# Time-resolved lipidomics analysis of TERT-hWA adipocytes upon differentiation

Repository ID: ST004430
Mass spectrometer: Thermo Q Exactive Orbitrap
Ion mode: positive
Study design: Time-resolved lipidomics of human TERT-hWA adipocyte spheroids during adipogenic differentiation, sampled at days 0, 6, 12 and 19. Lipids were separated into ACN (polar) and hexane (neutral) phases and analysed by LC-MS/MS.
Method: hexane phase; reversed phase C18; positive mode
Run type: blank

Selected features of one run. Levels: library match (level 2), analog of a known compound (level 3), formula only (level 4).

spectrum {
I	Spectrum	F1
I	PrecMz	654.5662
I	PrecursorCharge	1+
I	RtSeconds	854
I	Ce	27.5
(57.071 12) (C4H9+)
(66.055 37)
(67.055 3)
(69.071 7) (C5H9+)
(71.050 29) (C4H7O+)
(71.086 10) (C5H11+)
(81.071 14) (C6H9+)
(83.086 16) (C6H11+)
(85.102 8) (C6H13+)
(89.060 14)
(95.086 24) (C7H11+)
(97.008 11)
(97.102 15) (C7H13+)
(99.081 4)
(109.102 9) (C8H13+)
(111.117 6) (C8H15+)
(121.102 10) (C9H13+)
(123.117 13) (C9H15+)
(128.954 5)
(135.117 8) (C10H15+)
(137.133 12) (C10H17+)
(149.133 7) (C11H17+)
(172.911 3)
(206.123 5)
(219.211 8) (C16H27+)
(237.222 10) (C16H29O+)
(239.237 9) (C16H31O+)
(264.928 4)
(381.301 100) (C23H41O4+)
(383.316 70) (C23H43O4+)
(483.958 4)
(521.590 4)
(549.489 46) (C35H65O4+)
(581.241 7)
}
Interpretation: Ion C39H76NO6+, likely [M+NH4]+ of C39H72O6; structure open. Class: Glycerolipids.

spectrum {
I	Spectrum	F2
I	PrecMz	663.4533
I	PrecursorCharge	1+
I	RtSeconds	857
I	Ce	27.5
(55.030 4)
(57.071 3)
(383.140 4)
(439.204 24) (C26H32O4P+)
(495.267 100) (C30H40O4P+)
(551.330 41) (C34H48O4P+)
(555.324 10)
(607.392 8) (C38H56O4P+ loss of C4H8)
(611.386 5)
}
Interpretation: Putatively Tris(2,4-di-tert-butylphenyl)phosphate (C42H63O4P, [M+H]+): CC(C)(C)c1ccc(OP(=O)(Oc2ccc(C(C)(C)C)cc2C(C)(C)C)Oc2ccc(C(C)(C)C)cc2C(C)(C)C)c(C(C)(C)C)c1. Belongs to Organic phosphoric acids and derivatives.

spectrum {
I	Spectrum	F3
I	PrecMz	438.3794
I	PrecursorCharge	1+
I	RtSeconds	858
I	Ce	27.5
(57.071 6) (C4H9+)
(71.086 6) (C5H11+)
(74.873 4)
(80.949 32)
(85.102 4)
(87.081 6) (C5H11O+)
(89.060 93)
(90.977 20)
(97.008 31)
(98.919 10)
(106.120 4)
(107.071 9) (C4H11O3+)
(107.967 18)
(133.086 100)
(149.118 16) (C7H17O3+)
(151.097 12) (C6H15O4+)
(158.964 16)
(164.921 5)
(177.112 20)
(195.123 9) (C8H19O5+)
(216.923 10)
(224.789 4)
(229.086 9)
(239.149 59) (C10H23O6+)
(250.864 4)
(357.730 5)
(413.747 5)
(438.385 4) (C23H52NO6+ precursor)
}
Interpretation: Ion C23H52NO6+, likely [M+NH4]+ of C23H48O6; structure open. Class: Organooxygen compounds.
Chance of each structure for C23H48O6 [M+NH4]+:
- 2-[2-[2-[2-(2-tridecoxyethoxy)ethoxy]ethoxy]ethoxy]ethanol, CCCCCCCCCCCCCOCCOCCOCCOCCOCCO (30%)
- CCCCCCCCCCCC(C)OCCOCCOCCOCCOCCO (in silico) (7%)
- not listed (63%)

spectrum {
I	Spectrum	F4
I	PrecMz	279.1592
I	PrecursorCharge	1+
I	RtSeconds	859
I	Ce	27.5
(57.071 19) (C4H9+)
(149.024 100) (C8H5O3+)
(167.034 6) (C8H7O4+)
(191.071 15) (C11H11O3+ loss of C5H12O)
(209.081 20) (C11H13O4+ loss of C5H10)
}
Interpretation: Ion C16H23O4+, likely [M+H]+ of C16H22O4; structure open. Class: Benzene and substituted derivatives.
Chance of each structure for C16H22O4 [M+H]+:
- 2-O-pentan-2-yl 1-O-propyl benzene-1,2-dicarboxylate, CCCOC(=O)c1ccccc1C(=O)OC(C)CCC (6%)
- Dibutyl phthalate, CCCCOC(=O)c1ccccc1C(=O)OCCCC (4%)
- Diisobutyl phthalate, CC(C)COC(=O)c1ccccc1C(=O)OCC(C)C (3%)
- not listed (87%)

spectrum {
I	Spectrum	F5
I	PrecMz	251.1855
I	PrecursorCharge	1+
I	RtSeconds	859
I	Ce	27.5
(57.034 7) (C3H5O+)
(57.071 3)
(59.050 100) (C3H7O+)
(61.066 3)
(75.045 3)
(80.949 2)
(83.086 4)
(89.060 6) (C4H9O2+)
(95.050 3)
(95.086 3)
(97.007 5)
(98.985 61)
(99.081 3)
(101.097 31) (C6H13O+)
(116.995 2)
(117.091 21) (C6H13O2+)
(119.107 3)
(137.096 3)
(149.024 8)
(153.070 5)
(159.042 15)
(174.992 2)
(177.128 2)
(191.105 4)
(233.037 4)
(233.191 5)
}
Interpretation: Ion C12H27O5+, likely [M+H]+ of C12H26O5; structure open. Class: Organooxygen compounds.
Chance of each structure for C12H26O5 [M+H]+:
- Tetrapropylene glycol, CC(O)COC(C)COC(C)COC(C)CO (31%)
- 1-[2-[2-(2-hydroxypropoxy)propoxy]propoxy]propan-2-ol, CC(O)COCC(C)OCC(C)OCC(C)O (6%)
- 3-[3-[3-(3-hydroxypropoxy)propoxy]propoxy]propan-1-ol, OCCCOCCCOCCCOCCCO (5%)
- CC(O)COC(C)COCC(C)OCC(C)O (3%)
- not listed (55%)

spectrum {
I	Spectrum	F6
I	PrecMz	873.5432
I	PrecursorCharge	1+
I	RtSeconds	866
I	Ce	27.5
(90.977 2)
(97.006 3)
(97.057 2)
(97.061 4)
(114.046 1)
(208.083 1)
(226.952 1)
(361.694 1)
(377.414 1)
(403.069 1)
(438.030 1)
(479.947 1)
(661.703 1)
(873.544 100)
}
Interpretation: No confident match or formula.

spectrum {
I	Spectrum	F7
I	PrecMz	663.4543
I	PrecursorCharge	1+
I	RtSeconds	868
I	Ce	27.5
(55.030 4)
(57.071 3)
(97.007 2)
(383.141 5) (C22H24O4P+)
(411.253 3)
(439.204 26) (C26H32O4P+)
(495.267 100) (C30H40O4P+)
(499.262 3)
(551.330 35) (C34H48O4P+)
(555.325 12)
(607.392 8) (C38H56O4P+ loss of C4H8)
(611.389 6)
}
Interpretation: Putatively Tris(2,4-di-tert-butylphenyl)phosphate (C42H63O4P, [M+H]+): CC(C)(C)c1ccc(OP(=O)(Oc2ccc(C(C)(C)C)cc2C(C)(C)C)Oc2ccc(C(C)(C)C)cc2C(C)(C)C)c(C(C)(C)C)c1. Belongs to Organic phosphoric acids and derivatives.

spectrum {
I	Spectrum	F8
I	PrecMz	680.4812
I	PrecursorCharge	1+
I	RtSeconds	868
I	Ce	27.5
(57.071 5) (C4H9+)
(90.977 6)
(97.006 9) (CH6O3P+)
(97.009 10)
(116.884 4)
(143.155 4)
(158.964 6)
(212.892 5)
(226.952 5)
(232.910 5)
(262.797 5)
(416.101 5)
(439.203 13)
(495.267 100) (C30H40O4P+)
(509.300 5)
(551.329 81) (C34H48O4P+)
(555.324 10)
(607.394 37) (C38H56O4P+ loss of C4H11N)
(611.390 9)
(630.210 5)
}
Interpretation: The ion is C42H67NO4P+. Another ion of the same compound would help confirm this.
